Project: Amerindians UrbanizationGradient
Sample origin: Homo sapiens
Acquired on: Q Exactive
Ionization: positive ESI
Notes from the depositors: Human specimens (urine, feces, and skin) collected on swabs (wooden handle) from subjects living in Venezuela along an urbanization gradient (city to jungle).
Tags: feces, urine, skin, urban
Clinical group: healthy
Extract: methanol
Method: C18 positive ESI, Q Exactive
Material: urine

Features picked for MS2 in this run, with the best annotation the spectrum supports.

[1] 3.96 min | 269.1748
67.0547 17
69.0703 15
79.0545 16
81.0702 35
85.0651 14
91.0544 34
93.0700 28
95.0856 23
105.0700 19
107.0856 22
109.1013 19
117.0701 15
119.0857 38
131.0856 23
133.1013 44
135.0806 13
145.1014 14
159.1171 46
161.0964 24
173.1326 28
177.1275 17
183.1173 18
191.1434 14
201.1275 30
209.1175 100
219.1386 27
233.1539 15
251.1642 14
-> Fragment formulas: 209.1175 C12H17O3+, 159.1171 C12H15+, 133.1013 C10H13+, 119.0857 C9H11+. Likely formula C15H24O4 ([M+H]+, ion C15H25O4+). Estimated probability 0.88.

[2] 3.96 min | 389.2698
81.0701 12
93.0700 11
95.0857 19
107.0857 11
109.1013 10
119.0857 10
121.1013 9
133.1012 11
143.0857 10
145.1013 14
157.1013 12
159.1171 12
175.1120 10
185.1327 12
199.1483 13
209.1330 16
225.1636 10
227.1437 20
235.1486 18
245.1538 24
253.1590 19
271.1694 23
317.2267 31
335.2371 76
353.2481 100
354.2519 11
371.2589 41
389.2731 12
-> Fragment formulas: 353.2481 C24H33O2+, 335.2371 C24H31O+. Ion formula C24H37O4+; adduct and structure open. Class: Steroids and steroid derivatives. Estimated probability 1.00.

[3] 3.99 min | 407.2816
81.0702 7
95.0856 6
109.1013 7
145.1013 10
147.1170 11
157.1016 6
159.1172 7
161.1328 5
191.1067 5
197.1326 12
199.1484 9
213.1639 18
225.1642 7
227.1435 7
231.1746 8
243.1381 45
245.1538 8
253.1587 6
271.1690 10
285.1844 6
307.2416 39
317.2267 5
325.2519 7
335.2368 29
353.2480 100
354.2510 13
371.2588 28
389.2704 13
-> Fragment formulas: 353.2480 C24H33O2+, 335.2368 C24H31O+, 307.2416 C23H31+. [M+H]+, C24H38O5, CC(CCC(=O)O)C1CCC2C3C(O)CC4CC(O)CCC4(C)C3CC(=O)C12C, 3-alpha-7-beta-12-keto [level 2]

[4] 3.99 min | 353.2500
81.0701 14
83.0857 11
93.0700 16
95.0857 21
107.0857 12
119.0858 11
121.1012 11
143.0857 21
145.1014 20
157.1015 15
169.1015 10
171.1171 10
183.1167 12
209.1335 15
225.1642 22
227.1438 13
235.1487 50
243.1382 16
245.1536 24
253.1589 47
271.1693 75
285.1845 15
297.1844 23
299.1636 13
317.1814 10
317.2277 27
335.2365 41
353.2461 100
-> Peaks explained: 335.2365 C24H31O+, 271.1693 C18H23O2+, 253.1589 C18H21O+, 235.1487 C18H19+. Ion formula C24H33O2+; adduct and structure open. Class: Steroids and steroid derivatives. Estimated probability 0.99.

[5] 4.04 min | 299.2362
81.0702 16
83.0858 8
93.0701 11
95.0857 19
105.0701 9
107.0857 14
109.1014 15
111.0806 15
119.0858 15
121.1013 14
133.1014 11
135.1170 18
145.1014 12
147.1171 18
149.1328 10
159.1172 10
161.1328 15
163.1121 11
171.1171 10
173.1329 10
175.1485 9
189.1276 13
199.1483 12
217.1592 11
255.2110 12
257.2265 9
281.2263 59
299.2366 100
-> Fragments: 281.2263 C21H29+, 147.1171 C11H15+, 135.1170 C10H15+, 109.1014 C8H13+, 95.0857 C7H11+, 81.0702 C6H9+. Ion formula C21H31O+; adduct and structure open. Estimated probability 1.00.

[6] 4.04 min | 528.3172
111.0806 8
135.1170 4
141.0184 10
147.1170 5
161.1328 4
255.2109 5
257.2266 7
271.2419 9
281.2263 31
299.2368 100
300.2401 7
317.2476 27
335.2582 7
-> Main product ions: 317.2476 C21H33O2+, 299.2368 C21H31O+, 281.2263 C21H29+, 141.0184 C6H5O4+. Likely formula C27H42O9 ([M+NH4]+, ion C27H46NO9+). Class: Steroids and steroid derivatives. Estimated probability 0.93.

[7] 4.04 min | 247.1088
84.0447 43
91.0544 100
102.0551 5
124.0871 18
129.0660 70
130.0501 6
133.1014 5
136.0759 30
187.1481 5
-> Fragments: 136.0759 C8H10NO+, 129.0660 C5H9N2O2+, 91.0544 C7H7+, 84.0447 C4H6NO+. Likely formula C13H14N2O3 ([M+H]+, ion C13H15N2O3+). Estimated probability 0.88.
Chance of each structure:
  0.42 Antineoplaston A10, O=C1CCC(NC(=O)Cc2ccccc2)C(=O)N1 as [M+H]+
  0.39 Phenylacetylglutamine, NC(=O)CCC(NC(=O)Cc1ccccc1)C(=O)O as [M+H-H2O]+
  0.19 not listed

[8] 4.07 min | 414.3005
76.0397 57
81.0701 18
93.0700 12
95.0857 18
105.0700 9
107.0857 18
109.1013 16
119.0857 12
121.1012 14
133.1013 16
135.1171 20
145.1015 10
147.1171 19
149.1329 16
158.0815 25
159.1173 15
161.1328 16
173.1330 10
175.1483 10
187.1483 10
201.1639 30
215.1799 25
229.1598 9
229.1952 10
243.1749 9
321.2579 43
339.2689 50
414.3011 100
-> Peaks explained: 339.2689 C24H35O+, 321.2579 C24H33+, 215.1799 C16H23+, 201.1639 C15H21+, 158.0815 C7H12NO3+, 76.0397 C2H6NO2+. Ion formula C26H40NO3+; adduct and structure open. Class: Steroids and steroid derivatives. Estimated probability 1.00.
